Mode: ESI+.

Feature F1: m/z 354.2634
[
55.0547 0.079 [C4H7+]
57.0702 0.078 [C4H9+]
60.0447 0.083 [C2H6NO+]
69.0701 0.089 [C5H9+]
71.0858 0.078 [C5H11+]
74.0965 0.076 [C4H12N+]
81.0699 0.131 [C6H9+]
93.0699 0.106 [C7H9+]
95.0855 0.088 [C7H11+]
100.1120 0.557 [C6H14N+]
109.1011 0.125 [C8H13+]
125.0960 0.104 [C8H13O+]
137.0959 0.114 [C9H13O+]
142.1224 0.132 [C8H16NO+]
144.0804 0.077 [C10H10N+]
154.1225 1.000 [C9H16NO+]
167.1064 0.096 [C10H15O2+ (loss of C10H21NO2)]
172.1329 0.648 [C9H18NO2+ (loss of C11H18O2)]
196.1329 0.385 [C11H18NO2+ (loss of C9H18O2)]
214.1432 0.086 [C11H20NO3+ (loss of C9H16O)]
276.2317 0.146 [C18H30NO+ (loss of C2H6O3)]
277.2162 0.194 [C18H29O2+ (loss of C2H7NO2)]
294.2423 0.669 [C18H32NO2+ (loss of C2H4O2)]
308.2585 0.114 [C19H34NO2+ (loss of CH2O2)]
336.1966 0.092
336.2532 0.176 [C20H34NO3+ (loss of H2O)]
336.3245 0.076
354.2629 0.372 [precursor]
]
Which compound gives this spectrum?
Composition C20H36NO4+; not identified further. RT 338 s.

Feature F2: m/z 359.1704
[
55.0546 0.288 [C4H7+]
67.0545 0.406 [C5H7+]
69.0701 0.175 [C5H9+]
71.0858 0.291 [C5H11+]
79.0543 0.243 [C6H7+]
81.0699 0.359 [C6H9+]
83.0855 0.337 [C6H11+]
87.0263 0.120
91.0543 0.090 [C7H7+]
93.0698 0.244 [C7H9+]
95.0491 0.115 [C6H7O+]
95.0855 0.238 [C7H11+]
97.1011 0.770 [C7H13+]
99.0803 0.285 [C6H11O+]
107.0855 0.331 [C8H11+]
109.1011 0.171 [C8H13+]
115.0574 0.091
125.0959 0.941 [C8H13O+]
133.1007 0.106 [C10H13+]
135.0801 0.119 [C9H11O+]
151.1115 0.224 [C10H15O+]
161.1321 0.151 [C12H17+ (loss of C5H10O8)]
171.1013 0.192 [C9H15O3+ (loss of C8H12O5)]
173.0455 0.133
189.1118 1.000 [C9H17O4+ (loss of C8H10O4)]
277.2159 0.414
295.2263 0.205
359.1701 0.119 [precursor]
]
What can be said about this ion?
Formula only (level 4): C17H26O8, [M+H]+. RT 339 s.

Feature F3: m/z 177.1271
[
55.0183 0.021 [C3H3O+ (loss of C9H14)]
67.0545 0.086 [C5H7+ (loss of C7H10O)]
69.0702 0.020 [C5H9+ (loss of C7H8O)]
79.0543 0.107 [C6H7+ (loss of C6H10O)]
81.0336 0.028 [C5H5O+ (loss of C7H12)]
81.0700 0.135 [C6H9+ (loss of C6H8O)]
83.0492 0.018 [C5H7O+ (loss of C7H10)]
83.0855 0.027 [C6H11+ (loss of C6H6O)]
91.0542 0.075 [C7H7+ (loss of C5H10O)]
93.0698 0.221 [C7H9+ (loss of C5H8O)]
95.0490 0.036 [C6H7O+ (loss of C6H10)]
95.0854 0.053 [C7H11+ (loss of C5H6O)]
97.0648 0.045 [C6H9O+ (loss of C6H8)]
105.0699 0.056 [C8H9+ (loss of C4H8O)]
107.0490 0.021 [C7H7O+ (loss of C5H10)]
107.0854 0.104 [C8H11+ (loss of C4H6O)]
109.0647 0.020 [C7H9O+ (loss of C5H8)]
117.0697 0.095 [C9H9+ (loss of C3H8O)]
119.0855 0.036 [C9H11+ (loss of C3H6O)]
121.0643 0.018 [C8H9O+ (loss of C4H8)]
121.1011 0.071 [C9H13+ (loss of C3H4O)]
131.0854 0.098 [C10H11+ (loss of C2H6O)]
133.1011 0.156 [C10H13+ (loss of C2H4O)]
135.0804 0.050 [C9H11O+ (loss of C3H6)]
135.1167 0.078 [C10H15+ (loss of C2H2O)]
149.1324 0.126 [C11H17+ (loss of CO)]
159.1167 0.262 [C12H15+ (loss of H2O)]
177.1272 1.000 [precursor]
]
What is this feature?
Composition C12H17O+; not identified further. RT 339 s.

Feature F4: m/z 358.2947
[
55.0547 0.059 [C4H7+]
60.0811 0.061 [C3H10N+]
67.0545 0.072 [C5H7+]
69.0701 0.034
79.0545 0.038
81.0700 0.064 [C6H9+]
83.0856 0.049 [C6H11+]
85.0284 0.619 [C4H5O2+]
87.0264 0.027
93.0698 0.036
95.0856 0.043 [C7H11+]
97.1011 0.126 [C7H13+]
105.0700 0.036
107.0854 0.053 [C8H11+]
109.1011 0.049 [C8H13+]
115.0578 0.028
125.0959 0.173 [C8H13O+]
147.1167 0.027
148.0037 1.000
151.1120 0.032
161.1329 0.026
171.1012 0.038
189.1121 0.188 [C9H17O4+ (loss of C11H23N)]
277.2144 0.069
295.2266 0.039
299.2206 0.034
340.1938 0.026
358.2946 0.248 [precursor]
]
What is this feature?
Fragments are those of a acylcarnitine. Mass fits CAR 13:0, C20H39NO4, as [M+H]+. Branching and the place of the chain on the backbone are not determined. RT 340 s.

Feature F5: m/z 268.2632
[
55.0547 0.057 [C4H7+]
56.0500 0.109 [C3H6N+]
57.0703 0.039 [C4H9+]
58.0292 0.022 [C2H4NO+]
60.0449 0.018 [C2H6NO+]
67.0546 0.071 [C5H7+]
69.0702 0.081 [C5H9+ (loss of C12H25NO)]
70.0654 0.011 [C4H8N+ (loss of C13H26O)]
71.0858 0.034 [C5H11+ (loss of C12H23NO)]
72.0446 0.012 [C3H6NO+ (loss of C14H28)]
79.0544 0.042 [C6H7+ (loss of C11H27NO)]
81.0700 0.083 [C6H9+ (loss of C11H25NO)]
82.0652 0.028 [C5H8N+ (loss of C12H26O)]
83.0492 0.019 [C5H7O+ (loss of C12H27N)]
83.0856 0.074 [C6H11+ (loss of C11H23NO)]
85.1012 0.017 [C6H13+ (loss of C11H21NO)]
86.0601 0.021 [C4H8NO+ (loss of C13H26)]
93.0699 0.052 [C7H9+ (loss of C10H25NO)]
95.0854 0.088 [C7H11+ (loss of C10H23NO)]
96.0807 0.019 [C6H10N+ (loss of C11H24O)]
97.1011 0.044 [C7H13+ (loss of C10H21NO)]
107.0855 0.028 [C8H11+ (loss of C9H23NO)]
109.1012 0.028 [C8H13+ (loss of C9H21NO)]
121.1011 0.033 [C9H13+ (loss of C8H21NO)]
135.1168 0.026 [C10H15+ (loss of C7H19NO)]
238.2528 0.158 [C16H32N+ (loss of CH2O)]
250.2527 0.139 [C17H32N+ (loss of H2O)]
268.2633 1.000 [precursor]
]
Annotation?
Composition C17H34NO+; not identified further. RT 340 s.

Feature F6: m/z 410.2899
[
57.0704 0.099 [C4H9+]
67.0546 0.085 [C5H7+]
71.0859 0.206 [C5H11+]
72.0809 0.115 [C4H10N+]
84.0808 0.135 [C5H10N+]
93.0697 0.098 [C7H9+]
95.0854 0.096 [C7H11+]
99.0803 0.185 [C6H11O+]
105.0700 0.088 [C8H9+]
114.1276 0.240 [C7H16N+]
124.0388 0.100 [C6H6NO2+]
151.1117 0.766 [C10H15O+]
154.0863 0.167 [C8H12NO2+]
159.1167 0.110 [C12H15+]
161.0959 0.103 [C11H13O+]
177.1274 0.280 [C12H17O+]
180.1013 0.268 [C10H14NO2+]
184.2057 0.229 [C12H26N+]
206.1904 0.308 [C14H24N+]
234.1842 0.095 [C15H24NO+ (loss of C8H16O4)]
250.1802 0.170 [C15H24NO2+ (loss of C8H16O3)]
268.2277 0.106 [C16H30NO2+ (loss of C7H10O3)]
275.2018 0.243
278.1750 0.446 [C16H24NO3+ (loss of C7H16O2)]
293.2106 1.000 [C18H29O3+ (loss of C5H11NO2)]
294.2068 0.102 [C17H28NO3+ (loss of C6H12O2)]
296.1845 0.122 [C16H26NO4+ (loss of C7H14O)]
366.2997 0.103 [C22H40NO3+ (loss of CO2)]
]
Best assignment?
Ion formula probably C23H40NO5+. RT 341 s.

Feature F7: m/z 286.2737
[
55.0547 0.055 [C4H7+]
56.0499 0.105 [C3H6N+]
57.0703 0.063 [C4H9+]
67.0545 0.059 [C5H7+]
69.0701 0.066 [C5H9+]
71.0858 0.066 [C5H11+]
79.0544 0.052 [C6H7+]
81.0700 0.075 [C6H9+]
82.0652 0.036
83.0492 0.037
83.0856 0.068 [C6H11+]
88.1120 0.040 [C5H14N+ (loss of C12H22O2)]
93.0700 0.050 [C7H9+ (loss of C10H27NO2)]
95.0856 0.124 [C7H11+ (loss of C10H25NO2)]
97.1009 0.047 [C7H13+ (loss of C10H23NO2)]
105.0698 0.139 [C8H9+ (loss of C9H27NO2)]
123.0802 0.042 [C8H11O+ (loss of C9H25NO)]
129.0006 0.037
133.0645 0.050
153.0734 0.121
181.0679 0.063
188.0561 0.110
199.0785 0.259
227.2005 0.065 [C14H27O2+ (loss of C3H9N)]
238.2525 0.186 [C16H32N+ (loss of CH4O2)]
250.2529 0.136 [C17H32N+ (loss of 2 H2O)]
268.1736 0.034
268.2632 1.000 [C17H34NO+ (loss of H2O)]
]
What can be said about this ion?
Ion C17H36NO2+, likely [M+H]+ of C17H35NO2; structure open. RT 342 s.

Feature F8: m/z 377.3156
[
69.0687 0.018
71.0842 0.017
84.0791 0.174
84.0847 0.041
86.0947 0.058
94.0634 0.017
95.0836 0.021
99.0787 0.015
125.0938 0.019
126.0199 0.017
148.1101 0.020
150.1274 0.034
152.1410 0.024
162.1254 0.020
164.1412 0.025
189.1103 0.018
204.1750 0.034
218.1879 0.025
276.2319 0.121 [C18H30NO+ (loss of C5H11NO)]
277.2146 0.016
290.2108 0.037
292.2264 0.048 [C18H30NO2+ (loss of C5H11N)]
294.2425 0.437 [C18H32NO2+ (loss of C5H9N)]
308.2592 0.050 [C19H34NO2+ (loss of C4H7N)]
342.2793 0.018
359.3060 0.024
360.2894 1.000 [C23H38NO2+ (loss of NH3)]
377.3168 0.735 [precursor]
]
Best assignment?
Composition C23H41N2O2+; not identified further. RT 342 s.

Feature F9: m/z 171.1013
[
55.0183 0.078 [C3H3O+ (loss of C6H12O2)]
55.0547 1.000 [C4H7+ (loss of C5H8O3)]
57.0340 0.022
59.0496 0.023
61.0111 0.023
67.0545 0.186 [C5H7+ (loss of C4H8O3)]
69.0338 0.092 [C4H5O+ (loss of C5H10O2)]
69.0702 0.164 [C5H9+ (loss of C4H6O3)]
79.0543 0.188 [C6H7+ (loss of C3H8O3)]
81.0700 0.243 [C6H9+ (loss of C3H6O3)]
83.0492 0.066 [C5H7O+ (loss of C4H8O2)]
83.0856 0.612 [C6H11+ (loss of C3H4O3)]
87.0263 0.088
87.0442 0.018
89.0709 0.014
91.0540 0.027
93.0698 0.047 [C7H9+ (loss of C2H6O3)]
95.0856 0.014
97.1011 0.924 [C7H13+ (loss of C2H2O3)]
100.1122 0.022
101.0959 0.025
107.0854 0.201 [C8H11+ (loss of CH2O2 + H2O)]
111.0802 0.023
125.0960 0.252 [C8H13O+ (loss of CH2O2)]
129.0698 0.066
135.0800 0.024
143.0853 0.034
156.0935 0.021
]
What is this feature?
Composition C9H15O3+; not identified further. RT 343 s.

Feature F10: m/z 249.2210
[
55.0547 0.070 [C4H7+ (loss of C13H22O)]
67.0545 0.353 [C5H7+ (loss of C12H22O)]
69.0702 0.126 [C5H9+ (loss of C12H20O)]
79.0544 0.112 [C6H7+ (loss of C11H22O)]
81.0700 0.481 [C6H9+ (loss of C11H20O)]
83.0856 0.079 [C6H11+ (loss of C11H18O)]
91.0541 0.064 [C7H7+ (loss of C10H22O)]
93.0698 0.227 [C7H9+ (loss of C10H20O)]
95.0855 0.524 [C7H11+ (loss of C10H18O)]
97.0646 0.059 [C6H9O+ (loss of C11H20)]
97.1011 0.074 [C7H13+ (loss of C10H16O)]
105.0697 0.077 [C8H9+ (loss of C9H20O)]
107.0853 0.135 [C8H11+ (loss of C9H18O)]
109.1011 0.283 [C8H13+ (loss of C9H16O)]
119.0852 0.135 [C9H11+ (loss of C8H18O)]
121.1013 0.147 [C9H13+ (loss of C8H16O)]
123.1166 0.151 [C9H15+ (loss of C8H14O)]
133.1010 0.134 [C10H13+ (loss of C7H16O)]
135.1167 0.105 [C10H15+ (loss of C7H14O)]
137.0960 0.377 [C9H13O+ (loss of C8H16)]
137.1323 0.069 [C10H17+ (loss of C7H12O)]
147.1169 0.104 [C11H15+ (loss of C6H14O)]
149.1318 0.113 [C11H17+ (loss of C6H12O)]
161.1324 0.111 [C12H17+ (loss of C5H12O)]
165.1273 0.067 [C11H17O+ (loss of C6H12)]
175.1480 0.076 [C13H19+ (loss of C4H10O)]
231.2110 0.241 [C17H27+ (loss of H2O)]
249.2209 1.000 [precursor]
]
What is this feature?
Composition C17H29O+; not identified further. RT 344 s.

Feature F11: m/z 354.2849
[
55.0547 0.019
57.0703 0.032
59.0496 0.209 [C3H7O+]
67.0545 0.018
69.0700 0.016
71.0856 0.019
81.0700 0.028
86.0965 0.023
87.0441 0.089 [C4H7O2+]
93.0700 0.018
100.0758 0.071
100.1120 0.281
101.0960 0.032
103.0753 1.000 [C5H11O2+]
107.0858 0.020
109.1013 0.018
119.0704 0.031
142.1227 0.083
154.1225 0.077 [C9H16NO+]
163.1329 0.039
172.1334 0.045 [C9H18NO2+ (loss of C8H22O4)]
175.1333 0.018
177.1275 0.016
196.1334 0.037
276.2328 0.022
277.2162 0.044
294.2433 0.068
336.2531 0.039
]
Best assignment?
Composition C17H40NO6+; not identified further. Class: Organooxygen compounds. RT 344 s.

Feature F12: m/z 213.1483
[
55.0547 0.115 [C4H7+ (loss of C8H14O3)]
67.0545 0.710 [C5H7+ (loss of C7H14O3)]
69.0701 0.241 [C5H9+ (loss of C7H12O3)]
71.0494 0.078 [C4H7O+ (loss of C8H14O2)]
73.0649 0.100 [C4H9O+ (loss of C8H12O2)]
79.0544 0.254 [C6H7+ (loss of C6H14O3)]
81.0700 1.000 [C6H9+ (loss of C6H12O3)]
83.0856 0.202 [C6H11+ (loss of C6H10O3)]
85.0647 0.075 [C5H9O+ (loss of C7H12O2)]
91.0541 0.169 [C7H7+ (loss of C5H14O3)]
93.0698 0.643 [C7H9+ (loss of C5H12O3)]
95.0489 0.080 [C6H7O+ (loss of C6H14O2)]
95.0854 0.297 [C7H11+ (loss of C5H10O3)]
97.0647 0.215 [C6H9O+ (loss of C6H12O2)]
107.0854 0.343 [C8H11+ (loss of C4H10O3)]
109.1007 0.075 [C8H13+ (loss of C4H8O3)]
111.0804 0.093 [C7H11O+ (loss of C5H10O2)]
117.0696 0.085 [C9H9+ (loss of C3H12O3)]
121.1009 0.252 [C9H13+ (loss of C3H8O3)]
131.0852 0.132 [C10H11+ (loss of C2H10O3)]
133.1012 0.202 [C10H13+ (loss of C2H8O3)]
135.1166 0.208 [C10H15+ (loss of C2H6O3)]
141.0540 0.082 [C7H9O3+ (loss of C5H12)]
149.1324 0.579 [C11H17+ (loss of CH2O2 + H2O)]
159.1169 0.251 [C12H15+ (loss of 3 H2O)]
171.1163 0.057
195.1375 0.097 [C12H19O2+ (loss of H2O)]
195.1560 0.064
]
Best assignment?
Composition C12H21O3+; not identified further. RT 345 s.

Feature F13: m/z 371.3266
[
57.0702 0.041
60.0812 0.028
67.0546 0.054
69.0702 0.051
71.0858 0.031
74.0966 0.044
79.0542 0.029
81.0701 0.094 [C6H9+]
83.0857 0.033 [C6H11+]
84.0809 1.000 [C5H10N+]
85.0285 0.250
85.1010 0.027 [C6H13+]
86.0317 0.065
93.0700 0.032
95.0855 0.091 [C7H11+]
97.1011 0.025 [C7H13+]
101.1074 0.029 [C5H13N2+]
107.0856 0.020
109.1011 0.039 [C8H13+]
121.1012 0.026
123.0807 0.022
129.1021 0.605 [C6H13N2O+]
130.0862 0.430 [C6H12NO2+]
147.1128 0.235 [C6H15N2O2+]
199.1343 0.020
323.1868 0.035
353.1764 0.021
353.3214 0.061
]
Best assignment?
Level 3: C21H42N2O3 | [M+H]+ | CCCCCCCCCCCCCCC(=O)NC(CCCCN)C(=O)O or isomer Chain, branch and double-bond positions are not determined. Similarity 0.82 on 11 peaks. RT 347 s.

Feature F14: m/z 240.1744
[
55.0546 0.013
67.0545 0.135 [C5H7+ (loss of C12H15N)]
81.0701 0.167 [C6H9+ (loss of C11H13N)]
91.0544 0.010
95.0854 0.012
109.1012 0.017
123.1167 0.030 [C9H15+ (loss of C8H7N)]
127.0207 0.010
129.0698 0.111 [C10H9+ (loss of C7H13N)]
130.0651 0.260 [C9H8N+ (loss of C8H14)]
138.1274 0.032 [C9H16N+ (loss of C8H6)]
144.0806 0.021
155.0731 0.056
156.0807 0.720 [C11H10N+ (loss of C6H12)]
158.0960 0.012
166.1225 0.035
167.1728 0.009
168.0806 0.045 [C12H10N+ (loss of C5H12)]
169.0884 0.032
170.0963 0.119 [C12H12N+ (loss of C5H10)]
180.1383 0.020
182.0962 0.020
183.1038 0.018
184.1119 0.024
240.1746 1.000 [precursor]
]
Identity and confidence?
Composition C17H22N+; not identified further. RT 348 s.

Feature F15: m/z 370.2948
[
60.0812 0.132 [C3H10N+]
67.0545 0.041 [C5H7+]
69.0702 0.024
74.0966 0.204 [C4H12N+]
81.0702 0.048 [C6H9+]
84.0808 0.029
85.0285 1.000 [C4H5O2+]
93.0699 0.031
95.0855 0.036
109.1012 0.033
121.1013 0.042 [C9H13+]
135.1165 0.035
139.0451 0.057
152.0525 0.030
162.1274 0.048 [C11H16N+]
191.1790 0.039
194.0982 0.049
198.1309 0.332
209.1895 0.031
267.1292 0.067
281.1446 0.030
291.2196 0.045
304.1729 0.049
311.2213 0.041 [C18H31O4+ (loss of C3H9N)]
322.1833 0.221
352.1759 0.082
352.3221 0.167
370.2928 0.393 [precursor]
]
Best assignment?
Lipid: CAR 14:1 (C21H39NO4, [M+H]+). The chain is known only by its carbons and double bonds. RT 348 s.

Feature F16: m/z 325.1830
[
55.0547 0.035
62.0604 0.029
67.0544 0.052 [C5H7+]
72.0810 0.147
79.0545 0.032
81.0699 0.089 [C6H9+]
83.0856 0.037
93.0698 0.058 [C7H9+]
95.0855 0.195 [C7H11+]
105.0698 0.040
107.0854 0.043 [C8H11+]
109.1013 0.035
113.0054 0.036
121.1011 0.033
123.0804 0.034
127.0214 0.028
139.0207 0.051 [C7H7OS+ (loss of C11H22O2)]
197.0993 1.000 [C11H17OS+ (loss of C7H12O2)]
209.0995 0.052 [C12H17OS+ (loss of C6H12O2)]
211.0775 0.047
223.1147 0.037
237.0943 0.095 [C13H17O2S+ (loss of C5H12O)]
261.1667 0.027
279.1777 0.376 [C17H27OS+ (loss of CH2O2)]
289.1623 0.078 [C18H25OS+ (loss of 2 H2O)]
307.1722 0.498 [C18H27O2S+ (loss of H2O)]
308.2944 0.189
325.1823 0.117 [precursor]
]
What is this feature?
Ion formula probably C18H29O3S+. RT 350 s.

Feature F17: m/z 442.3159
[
71.0857 0.092 [C5H11+]
79.0543 0.033
81.0336 0.074 [C5H5O+]
83.0855 0.082 [C6H11+]
86.0236 0.115 [C3H4NO2+]
95.0490 0.088 [C6H7O+]
97.1011 0.053 [C7H13+]
98.0235 0.041 [C4H4NO2+]
107.0854 0.074 [C8H11+]
124.1120 0.039
125.0960 0.053 [C8H13O+]
149.0961 0.035
156.1018 1.000 [C8H14NO2+]
163.1115 0.039
168.1017 0.141 [C9H14NO2+]
175.1114 0.039
182.1174 0.042 [C10H16NO2+]
193.1220 0.146 [C12H17O2+]
194.1901 0.099 [C13H24N+]
210.2215 0.041 [C14H28N+]
211.1327 0.261 [C12H19O3+]
220.1696 0.033
223.1328 0.106 [C13H19O3+]
238.1799 0.595 [C14H24NO2+]
254.2113 0.061 [C15H28NO2+ (loss of C9H16O4)]
275.2004 0.113
293.2107 0.507 [C18H29O3+ (loss of C6H15NO3)]
406.2947 0.063 [C24H40NO4+ (loss of 2 H2O)]
]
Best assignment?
Composition C24H44NO6+; not identified further. This ion alone may not settle the call. RT 351 s.

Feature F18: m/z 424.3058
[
55.0547 0.071 [C4H7+]
67.0545 0.068 [C5H7+]
71.0857 0.094 [C5H11+]
79.0544 0.060 [C6H7+]
81.0699 0.082 [C6H9+]
83.0856 0.115 [C6H11+]
95.0490 0.300 [C6H7O+]
97.1011 0.109 [C7H13+]
107.0854 0.122 [C8H11+]
109.1010 0.089 [C8H13+]
112.0391 0.065 [C5H6NO2+]
124.1119 0.058 [C8H14N+]
125.0959 0.100 [C8H13O+]
145.1010 0.066 [C11H13+]
149.0959 0.109 [C10H13O+]
156.1019 0.223 [C8H14NO2+]
163.1116 0.172 [C11H15O+]
168.1017 0.123 [C9H14NO2+]
194.1901 0.164 [C13H24N+]
210.2215 0.093 [C14H28N+]
220.1692 0.065 [C14H22NO+]
223.1327 0.313 [C13H19O3+]
238.1799 0.433 [C14H24NO2+ (loss of C10H18O3)]
254.2118 0.077 [C15H28NO2+ (loss of C9H14O3)]
275.2002 0.256 [C18H27O2+ (loss of C6H15NO3)]
293.2108 1.000 [C18H29O3+ (loss of C6H13NO2)]
380.3148 0.075 [C23H42NO3+ (loss of CO2)]
424.3076 0.069 [precursor]
]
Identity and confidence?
Composition C24H42NO5+; not identified further. RT 352 s.

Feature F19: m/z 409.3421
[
67.0545 0.034 [C5H7+]
69.0701 0.011 [C5H9+]
81.0700 0.033 [C6H9+]
84.0808 1.000 [C5H10N+]
95.0854 0.027 [C7H11+]
101.1076 0.019 [C5H13N2+]
109.1012 0.011 [C8H13+]
112.0754 0.017 [C6H10NO+]
129.1021 0.627 [C6H13N2O+]
130.0862 0.427 [C6H12NO2+]
147.1127 0.236 [C6H15N2O2+]
346.3107 0.011 [C23H40NO+ (loss of CH5NO2)]
373.3208 0.017 [C24H41N2O+ (loss of 2 H2O)]
391.3306 0.021 [C24H43N2O2+ (loss of H2O)]
409.3422 0.454 [precursor]
]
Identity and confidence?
Lipid FA 18:2 amide of lysine (C24H44N2O3, [M+H]+), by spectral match. Belongs to N-acyl amide. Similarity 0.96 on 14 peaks. RT 354 s.

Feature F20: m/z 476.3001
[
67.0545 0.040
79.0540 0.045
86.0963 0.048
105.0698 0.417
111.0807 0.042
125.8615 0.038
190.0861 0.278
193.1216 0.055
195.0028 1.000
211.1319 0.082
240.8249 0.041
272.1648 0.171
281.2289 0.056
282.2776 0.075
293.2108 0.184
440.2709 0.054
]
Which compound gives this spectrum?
No annotation. RT 355 s.

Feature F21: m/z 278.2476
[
67.0545 0.596 [C5H7+]
69.0702 0.342 [C5H9+]
71.0858 0.235 [C5H11+]
79.0544 0.464 [C6H7+ (loss of C12H25NO)]
80.0578 0.293
81.0700 0.981 [C6H9+ (loss of C12H23NO)]
82.0734 0.204
93.0699 0.970 [C7H9+ (loss of C11H23NO)]
94.0731 0.513
95.0855 1.000 [C7H11+ (loss of C11H21NO)]
96.0888 0.206
105.0694 0.213 [C8H9+ (loss of C10H23NO)]
107.0855 0.607 [C8H11+ (loss of C10H21NO)]
108.0887 0.375
109.1013 0.385 [C8H13+ (loss of C10H19NO)]
120.0885 0.215
121.1010 0.589 [C9H13+ (loss of C9H19NO)]
122.1044 0.371
123.1167 0.207 [C9H15+ (loss of C9H17NO)]
133.1007 0.223 [C10H13+ (loss of C8H19NO)]
134.1048 0.212
135.1167 0.582 [C10H15+ (loss of C8H17NO)]
136.1202 0.553
147.1172 0.198 [C11H15+ (loss of C7H17NO)]
149.1326 0.353 [C11H17+ (loss of C7H15NO)]
150.1358 0.283
260.2096 0.300
261.2218 0.275 [C18H29O+ (loss of NH3)]
]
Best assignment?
Composition C18H32NO+; not identified further. RT 357 s.

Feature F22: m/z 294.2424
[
67.0546 0.166 [C5H7+]
71.0858 1.000 [C5H11+]
79.0544 0.155 [C6H7+]
81.0700 0.287 [C6H9+]
83.0856 0.107 [C6H11+]
86.0601 0.106 [C4H8NO+]
93.0699 0.199 [C7H9+]
95.0854 0.277 [C7H11+ (loss of C11H21NO2)]
99.0804 0.909 [C6H11O+ (loss of C12H21NO)]
105.0699 0.106 [C8H9+ (loss of C10H23NO2)]
107.0855 0.116 [C8H11+ (loss of C10H21NO2)]
109.1013 0.109 [C8H13+ (loss of C10H19NO2)]
119.0855 0.151 [C9H11+ (loss of C9H21NO2)]
121.1011 0.164 [C9H13+ (loss of C9H19NO2)]
133.1010 0.188 [C10H13+ (loss of C8H19NO2)]
135.1168 0.167 [C10H15+ (loss of C8H17NO2)]
145.1011 0.188 [C11H13+ (loss of C7H19NO2)]
151.1116 0.423 [C10H15O+ (loss of C8H17NO)]
152.1151 0.112
161.1324 0.459 [C12H17+ (loss of C6H15NO2)]
163.1117 0.258 [C11H15O+ (loss of C7H17NO)]
175.1479 0.107 [C13H19+ (loss of C5H13NO2)]
179.1429 0.367 [C12H19O+ (loss of C6H13NO)]
196.1694 0.287 [C12H22NO+ (loss of C6H10O)]
241.1948 0.161 [C18H25+ (loss of 2 H2O + NH3)]
259.2056 0.263 [C18H27O+ (loss of H2O + NH3)]
277.2159 0.214 [C18H29O2+ (loss of NH3)]
294.2433 0.193 [precursor]
]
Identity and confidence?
Composition C18H32NO2+; not identified further. RT 359 s.

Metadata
Source given for the study: environmental samples
Acquired on: Q Exactive
Study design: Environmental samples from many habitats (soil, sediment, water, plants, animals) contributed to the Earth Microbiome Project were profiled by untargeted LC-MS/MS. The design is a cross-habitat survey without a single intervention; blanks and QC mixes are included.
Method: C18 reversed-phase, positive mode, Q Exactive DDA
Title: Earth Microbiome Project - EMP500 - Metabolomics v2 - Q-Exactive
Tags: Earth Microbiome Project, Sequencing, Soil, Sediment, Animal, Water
